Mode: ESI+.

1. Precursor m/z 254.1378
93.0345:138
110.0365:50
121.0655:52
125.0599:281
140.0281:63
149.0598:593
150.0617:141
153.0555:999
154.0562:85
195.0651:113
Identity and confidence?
Ion formula C13H20NO4+; adduct and structure open. Estimated probability 0.99. Retention time: 0.5 min.
Assigned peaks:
- m/z 93.0345 C6H5O+
- m/z 121.0655 C8H9O+
- m/z 125.0599 C7H9O2+
- m/z 149.0598 C9H9O2+
- m/z 153.0555 C8H9O3+
- m/z 195.0651 C10H11O4+

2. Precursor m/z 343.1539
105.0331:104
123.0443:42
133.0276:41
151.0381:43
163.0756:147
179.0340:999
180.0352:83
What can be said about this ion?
Ion formula C20H23O5+; adduct and structure open. Estimated probability 0.98. Retention time: 1.4 min.
Assigned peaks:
- m/z 105.0331 C7H5O+
- m/z 123.0443 C7H7O2+
- m/z 133.0276 C8H5O2+
- m/z 163.0756 C10H11O2+
- m/z 179.0340 C9H7O4+

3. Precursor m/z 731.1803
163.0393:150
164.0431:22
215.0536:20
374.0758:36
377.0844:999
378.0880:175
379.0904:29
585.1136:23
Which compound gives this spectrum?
Ion formula C32H36NaO18+; adduct and structure open. Class: Organooxygen compounds. Estimated probability 1.00. Retention time: 2.2 min.
Assigned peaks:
- m/z 163.0393 C9H7O3+
- m/z 377.0844 C16H18NaO9+

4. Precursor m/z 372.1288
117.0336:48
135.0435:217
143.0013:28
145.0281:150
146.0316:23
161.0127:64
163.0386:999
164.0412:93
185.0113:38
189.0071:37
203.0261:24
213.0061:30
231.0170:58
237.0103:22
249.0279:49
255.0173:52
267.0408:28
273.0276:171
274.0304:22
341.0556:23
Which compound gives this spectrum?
C16H22NO9+; most likely C16H18O9 as [M+NH4]+. No structure assigned. Class: Cinnamic acids and derivatives. Estimated probability 0.95. Retention time: 2.3 min.
Assigned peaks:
- m/z 117.0336 C8H5O+
- m/z 135.0435 C8H7O2+
- m/z 145.0281 C9H5O2+
- m/z 163.0386 C9H7O3+

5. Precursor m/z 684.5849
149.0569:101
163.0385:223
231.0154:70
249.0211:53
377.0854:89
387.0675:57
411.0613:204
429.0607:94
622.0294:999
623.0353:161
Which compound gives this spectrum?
No annotation. Retention time: 2.3 min.

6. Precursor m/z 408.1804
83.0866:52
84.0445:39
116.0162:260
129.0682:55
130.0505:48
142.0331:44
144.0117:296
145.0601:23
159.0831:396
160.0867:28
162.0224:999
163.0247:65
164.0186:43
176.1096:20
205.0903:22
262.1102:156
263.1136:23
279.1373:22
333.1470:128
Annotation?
C16H30N3O7S+; most likely C16H29N3O7S as [M+H]+. No structure assigned. Class: Carboxylic acids and derivatives. Estimated probability 0.98. Retention time: 2.9 min.
Chance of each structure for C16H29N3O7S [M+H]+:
- CCCC(CCO)SCC(NC(=O)CCC(N)C(=O)O)C(=O)NCC(=O)O, p=0.30
- something else, p=0.70
Assigned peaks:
- m/z 83.0866 C6H11+
- m/z 116.0162 C4H6NOS+
- m/z 130.0505 C5H8NO3+
- m/z 142.0331 C6H8NOS+
- m/z 144.0117 C5H6NO2S+
- m/z 159.0831 C8H15OS+
- m/z 162.0224 C5H8NO3S+
- m/z 164.0186 C4H6NO6+
- m/z 262.1102 C11H20NO4S+
- m/z 333.1470 C14H25N2O5S+

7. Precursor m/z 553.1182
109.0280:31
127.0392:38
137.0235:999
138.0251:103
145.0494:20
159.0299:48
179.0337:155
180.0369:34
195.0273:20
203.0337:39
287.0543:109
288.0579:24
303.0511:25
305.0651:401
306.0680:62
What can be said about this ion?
C24H25O15+; most likely C24H24O15 as [M+H]+. No structure assigned. Estimated probability 0.97. Retention time: 3.3 min.
Chance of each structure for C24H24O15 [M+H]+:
- O=C(O)CC(=O)OCC1OC(OC2=C(c3cc(O)c(O)c(O)c3)OC3C=C(O)C=C(O)C3=C2)C(O)C(O)C1O, p=0.11
- O=C(CC(=O)OC1OC(CO)C(O)C(O)C1O)OC1=C(c2ccc(O)c(O)c2)OC2C=C(O)C=C(O)C2C1=O, p=0.03
- something else, p=0.86
Assigned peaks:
- m/z 137.0235 C7H5O3+
- m/z 159.0299 C6H7O5+
- m/z 179.0337 C9H7O4+
- m/z 287.0543 C15H11O6+
- m/z 305.0651 C15H13O7+

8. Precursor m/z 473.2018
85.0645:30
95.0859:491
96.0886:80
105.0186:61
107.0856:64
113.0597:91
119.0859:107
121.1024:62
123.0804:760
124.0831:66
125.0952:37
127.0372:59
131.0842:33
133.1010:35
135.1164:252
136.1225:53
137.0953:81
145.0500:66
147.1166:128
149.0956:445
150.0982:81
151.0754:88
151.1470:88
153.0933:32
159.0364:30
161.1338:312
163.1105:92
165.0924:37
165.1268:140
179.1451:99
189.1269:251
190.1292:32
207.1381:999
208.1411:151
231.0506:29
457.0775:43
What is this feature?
C22H33O11+; most likely C22H32O11 as [M+H]+. No structure assigned. Estimated probability 0.92. Retention time: 3.7 min.
Assigned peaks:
- m/z 95.0859 C7H11+
- m/z 105.0186 C3H5O4+
- m/z 107.0856 C8H11+
- m/z 113.0597 C6H9O2+
- m/z 119.0859 C9H11+
- m/z 123.0804 C8H11O+
- m/z 135.1164 C10H15+
- m/z 137.0953 C9H13O+
- m/z 145.0500 C6H9O4+
- m/z 147.1166 C11H15+
- m/z 149.0956 C10H13O+
- m/z 151.0754 C9H11O2+
- m/z 165.1268 C11H17O+
- m/z 189.1269 C13H17O+
- m/z 207.1381 C13H19O2+

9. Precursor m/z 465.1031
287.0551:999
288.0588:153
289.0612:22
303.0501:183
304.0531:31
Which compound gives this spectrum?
Ion formula C21H21O12+; adduct and structure open. Class: Flavonoids. Estimated probability 1.00. Retention time: 3.8 min.
Assigned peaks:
- m/z 287.0551 C15H11O6+
- m/z 303.0501 C15H11O7+

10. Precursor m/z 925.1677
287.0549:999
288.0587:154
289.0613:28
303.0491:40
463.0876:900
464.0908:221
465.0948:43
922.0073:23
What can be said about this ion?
Ion formula C42H37O24+; adduct and structure open. Class: Flavonoids. Estimated probability 0.98. Retention time: 3.9 min.
Assigned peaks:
- m/z 287.0549 C15H11O6+
- m/z 303.0491 C15H11O7+
- m/z 463.0876 C21H19O12+

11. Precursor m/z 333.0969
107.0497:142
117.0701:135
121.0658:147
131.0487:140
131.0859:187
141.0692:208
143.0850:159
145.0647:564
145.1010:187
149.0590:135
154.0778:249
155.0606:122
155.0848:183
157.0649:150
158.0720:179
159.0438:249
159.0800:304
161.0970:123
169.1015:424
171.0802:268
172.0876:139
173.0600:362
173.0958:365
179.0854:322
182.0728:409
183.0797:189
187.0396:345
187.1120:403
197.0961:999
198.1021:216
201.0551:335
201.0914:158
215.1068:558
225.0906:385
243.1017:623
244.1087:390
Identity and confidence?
Ion formula C17H17O7+; adduct and structure open. Estimated probability 0.99. Retention time: 3.9 min.
Assigned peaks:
- m/z 107.0497 C7H7O+
- m/z 117.0701 C9H9+
- m/z 121.0658 C8H9O+
- m/z 131.0487 C9H7O+
- m/z 131.0859 C10H11+
- m/z 141.0692 C11H9+
- m/z 143.0850 C11H11+
- m/z 145.0647 C10H9O+
- m/z 145.1010 C11H13+
- m/z 149.0590 C9H9O2+
- m/z 154.0778 C12H10+•
- m/z 155.0848 C12H11+
- m/z 157.0649 C11H9O+
- m/z 158.0720 C11H10O+•
- m/z 159.0438 C10H7O2+
- m/z 159.0800 C11H11O+
- m/z 161.0970 C11H13O+
- m/z 169.1015 C13H13+
- m/z 171.0802 C12H11O+
- m/z 172.0876 C12H12O+•
- m/z 173.0600 C11H9O2+
- m/z 173.0958 C12H13O+
- m/z 179.0854 C14H11+
- m/z 182.0728 C13H10O+•
- m/z 183.0797 C13H11O+
- m/z 187.0396 C11H7O3+
- m/z 187.1120 C13H15O+
- m/z 197.0961 C14H13O+
- m/z 201.0551 C12H9O3+
- m/z 201.0914 C13H13O2+
- m/z 215.1068 C14H15O2+
- m/z 225.0906 C15H13O2+
- m/z 243.1017 C15H15O3+
- m/z 244.1087 C15H16O3+•

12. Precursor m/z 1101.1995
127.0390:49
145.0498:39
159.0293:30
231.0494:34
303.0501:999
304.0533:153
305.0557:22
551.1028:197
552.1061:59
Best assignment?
Ion formula C48H45O30+; adduct and structure open. Class: Flavonoids. Estimated probability 1.00. Retention time: 3.9 min.
Chance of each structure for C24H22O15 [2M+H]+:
- Quercetin 3-O-malonylglucoside, O=C(O)CC(=O)OCC1OC(Oc2c(-c3ccc(O)c(O)c3)oc3cc(O)cc(O)c3c2=O)C(O)C(O)C1O, p=0.30
- something else, p=0.70
Assigned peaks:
- m/z 127.0390 C6H7O3+
- m/z 303.0501 C15H11O7+

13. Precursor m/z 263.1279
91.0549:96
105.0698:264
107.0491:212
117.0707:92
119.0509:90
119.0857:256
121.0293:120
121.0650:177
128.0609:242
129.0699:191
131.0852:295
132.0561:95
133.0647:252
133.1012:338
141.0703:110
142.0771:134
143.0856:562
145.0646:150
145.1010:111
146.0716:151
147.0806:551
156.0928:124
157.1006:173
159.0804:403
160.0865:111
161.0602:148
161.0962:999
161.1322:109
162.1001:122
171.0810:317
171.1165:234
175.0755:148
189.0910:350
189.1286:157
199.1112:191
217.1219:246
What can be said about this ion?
Ion formula C15H19O4+; adduct and structure open. Class: Prenol lipids. Estimated probability 1.00. Retention time: 4.0 min.
Assigned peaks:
- m/z 91.0549 C7H7+
- m/z 105.0698 C8H9+
- m/z 107.0491 C7H7O+
- m/z 117.0707 C9H9+
- m/z 119.0857 C9H11+
- m/z 121.0293 C7H5O2+
- m/z 121.0650 C8H9O+
- m/z 129.0699 C10H9+
- m/z 131.0852 C10H11+
- m/z 133.0647 C9H9O+
- m/z 133.1012 C10H13+
- m/z 141.0703 C11H9+
- m/z 142.0771 C11H10+•
- m/z 143.0856 C11H11+
- m/z 145.0646 C10H9O+
- m/z 145.1010 C11H13+
- m/z 147.0806 C10H11O+
- m/z 156.0928 C12H12+•
- m/z 157.1006 C12H13+
- m/z 159.0804 C11H11O+
- m/z 161.0602 C10H9O2+
- m/z 161.0962 C11H13O+
- m/z 161.1322 C12H17+
- m/z 171.0810 C12H11O+
- m/z 171.1165 C13H15+
- m/z 175.0755 C11H11O2+
- m/z 189.0910 C12H13O2+
- m/z 199.1112 C14H15O+
- m/z 217.1219 C14H17O2+

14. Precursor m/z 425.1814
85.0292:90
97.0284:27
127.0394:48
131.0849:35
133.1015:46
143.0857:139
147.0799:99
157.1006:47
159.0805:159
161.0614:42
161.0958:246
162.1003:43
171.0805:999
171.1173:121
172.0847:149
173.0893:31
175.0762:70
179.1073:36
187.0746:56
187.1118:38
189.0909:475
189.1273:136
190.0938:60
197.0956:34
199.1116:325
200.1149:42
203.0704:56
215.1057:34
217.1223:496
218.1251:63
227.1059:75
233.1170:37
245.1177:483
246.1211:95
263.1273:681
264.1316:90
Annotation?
C21H29O9+; most likely C21H28O9 as [M+H]+. No structure assigned. Estimated probability 0.98. Retention time: 4.0 min.
Assigned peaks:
- m/z 85.0292 C4H5O2+
- m/z 127.0394 C6H7O3+
- m/z 133.1015 C10H13+
- m/z 143.0857 C11H11+
- m/z 147.0799 C10H11O+
- m/z 157.1006 C12H13+
- m/z 159.0805 C11H11O+
- m/z 161.0958 C11H13O+
- m/z 171.0805 C12H11O+
- m/z 171.1173 C13H15+
- m/z 175.0762 C11H11O2+
- m/z 187.0746 C12H11O2+
- m/z 189.0909 C12H13O2+
- m/z 189.1273 C13H17O+
- m/z 199.1116 C14H15O+
- m/z 203.0704 C12H11O3+
- m/z 217.1223 C14H17O2+
- m/z 227.1059 C15H15O2+
- m/z 245.1177 C15H17O3+
- m/z 263.1273 C15H19O4+

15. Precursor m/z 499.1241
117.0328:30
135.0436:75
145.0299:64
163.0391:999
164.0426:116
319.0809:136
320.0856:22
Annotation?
Neutral formula C25H24O12 ([M+H-H2O]+); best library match Isochlorogenic acid A, SMILES O=C(C=Cc1ccc(O)c(O)c1)OC1CC(O)(C(=O)O)CC(OC(=O)C=Cc2ccc(O)c(O)c2)C1O. Alternative with the same formula: Cynarin (O=C(C=Cc1ccc(O)c(O)c1)OC1CC(OC(=O)C=Cc2ccc(O)c(O)c2)(C(=O)O)CC(O)C1O). (Organic oxygen compounds > Organooxygen compounds). Retention time: 4.0 min.
Assigned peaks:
- m/z 117.0328 C8H5O+
- m/z 135.0436 C8H7O2+
- m/z 163.0391 C9H7O3+
- m/z 319.0809 C16H15O7+

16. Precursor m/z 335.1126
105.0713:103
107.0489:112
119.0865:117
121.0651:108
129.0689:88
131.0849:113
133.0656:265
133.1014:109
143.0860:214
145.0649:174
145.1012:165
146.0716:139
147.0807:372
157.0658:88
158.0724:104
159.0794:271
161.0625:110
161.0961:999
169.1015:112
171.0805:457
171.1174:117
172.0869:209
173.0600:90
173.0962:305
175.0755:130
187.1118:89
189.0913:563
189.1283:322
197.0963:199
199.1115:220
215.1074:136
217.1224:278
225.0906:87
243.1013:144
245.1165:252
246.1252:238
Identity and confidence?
C17H19O7+; most likely C17H18O7 as [M+H]+. No structure assigned. Estimated probability 0.91. Retention time: 4.0 min.
Chance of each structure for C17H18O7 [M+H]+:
- 11beta,13-dihydro-8-deoxylactucin 15-oxalate, CC1=C2C(=O)C=C(COC(=O)C(=O)O)C2C2OC(=O)C(C)C2CC1, p=0.45
- something else, p=0.55
Assigned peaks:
- m/z 107.0489 C7H7O+
- m/z 119.0865 C9H11+
- m/z 121.0651 C8H9O+
- m/z 131.0849 C10H11+
- m/z 133.0656 C9H9O+
- m/z 133.1014 C10H13+
- m/z 143.0860 C11H11+
- m/z 145.0649 C10H9O+
- m/z 145.1012 C11H13+
- m/z 147.0807 C10H11O+
- m/z 157.0658 C11H9O+
- m/z 158.0724 C11H10O+•
- m/z 161.0961 C11H13O+
- m/z 169.1015 C13H13+
- m/z 171.0805 C12H11O+
- m/z 171.1174 C13H15+
- m/z 173.0600 C11H9O2+
- m/z 173.0962 C12H13O+
- m/z 175.0755 C11H11O2+
- m/z 187.1118 C13H15O+
- m/z 189.0913 C12H13O2+
- m/z 189.1283 C13H17O+
- m/z 197.0963 C14H13O+
- m/z 199.1115 C14H15O+
- m/z 215.1074 C14H15O2+
- m/z 217.1224 C14H17O2+
- m/z 225.0906 C15H13O2+
- m/z 243.1013 C15H15O3+
- m/z 245.1165 C15H17O3+
- m/z 246.1252 C15H18O3+•

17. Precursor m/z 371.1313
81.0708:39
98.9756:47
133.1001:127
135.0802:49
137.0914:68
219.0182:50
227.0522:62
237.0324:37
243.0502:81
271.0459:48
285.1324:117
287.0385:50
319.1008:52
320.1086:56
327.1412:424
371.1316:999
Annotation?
C15H24NaO9+; most likely C15H24O9 as [M+Na]+. No structure assigned. Estimated probability 0.91. Retention time: 4.1 min.
Chance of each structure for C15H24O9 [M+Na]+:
- CCC=CCCOC1OC(COC(=O)CC(=O)O)C(O)C(O)C1O, p=0.45
- something else, p=0.55
Assigned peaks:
- m/z 81.0708 C6H9+
- m/z 135.0802 C9H11O+
- m/z 227.0522 C8H12NaO6+
- m/z 243.0502 C10H11O7+
- m/z 285.1324 C14H21O6+
- m/z 287.0385 C9H12NaO9+
- m/z 319.1008 C11H20NaO9+
- m/z 327.1412 C14H24NaO7+
- m/z 371.1316 C15H24NaO9+ (precursor)

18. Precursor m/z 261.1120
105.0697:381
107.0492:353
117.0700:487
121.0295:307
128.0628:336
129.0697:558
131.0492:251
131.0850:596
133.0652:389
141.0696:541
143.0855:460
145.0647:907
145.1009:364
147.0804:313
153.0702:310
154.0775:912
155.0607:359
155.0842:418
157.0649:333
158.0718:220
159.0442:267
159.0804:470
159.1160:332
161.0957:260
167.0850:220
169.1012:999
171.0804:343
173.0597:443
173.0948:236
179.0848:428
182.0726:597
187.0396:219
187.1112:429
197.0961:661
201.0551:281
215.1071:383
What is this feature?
Ion formula C15H17O4+; adduct and structure open. Estimated probability 1.00. Retention time: 4.2 min.
Assigned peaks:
- m/z 105.0697 C8H9+
- m/z 107.0492 C7H7O+
- m/z 117.0700 C9H9+
- m/z 128.0628 C10H8+•
- m/z 129.0697 C10H9+
- m/z 131.0492 C9H7O+
- m/z 131.0850 C10H11+
- m/z 133.0652 C9H9O+
- m/z 141.0696 C11H9+
- m/z 143.0855 C11H11+
- m/z 145.0647 C10H9O+
- m/z 145.1009 C11H13+
- m/z 147.0804 C10H11O+
- m/z 153.0702 C12H9+
- m/z 154.0775 C12H10+•
- m/z 157.0649 C11H9O+
- m/z 158.0718 C11H10O+•
- m/z 159.0442 C10H7O2+
- m/z 159.0804 C11H11O+
- m/z 159.1160 C12H15+
- m/z 161.0957 C11H13O+
- m/z 167.0850 C13H11+
- m/z 169.1012 C13H13+
- m/z 171.0804 C12H11O+
- m/z 173.0597 C11H9O2+
- m/z 179.0848 C14H11+
- m/z 182.0726 C13H10O+•
- m/z 187.0396 C11H7O3+
- m/z 187.1112 C13H15O+
- m/z 197.0961 C14H13O+
- m/z 201.0551 C12H9O3+
- m/z 215.1071 C14H15O2+

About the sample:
Source given for the study: food metagenome
Acquired on: maXis
Material: red leaf lettuce
Method: dilution 1x
Project: GFOP - subsets - Qemistree
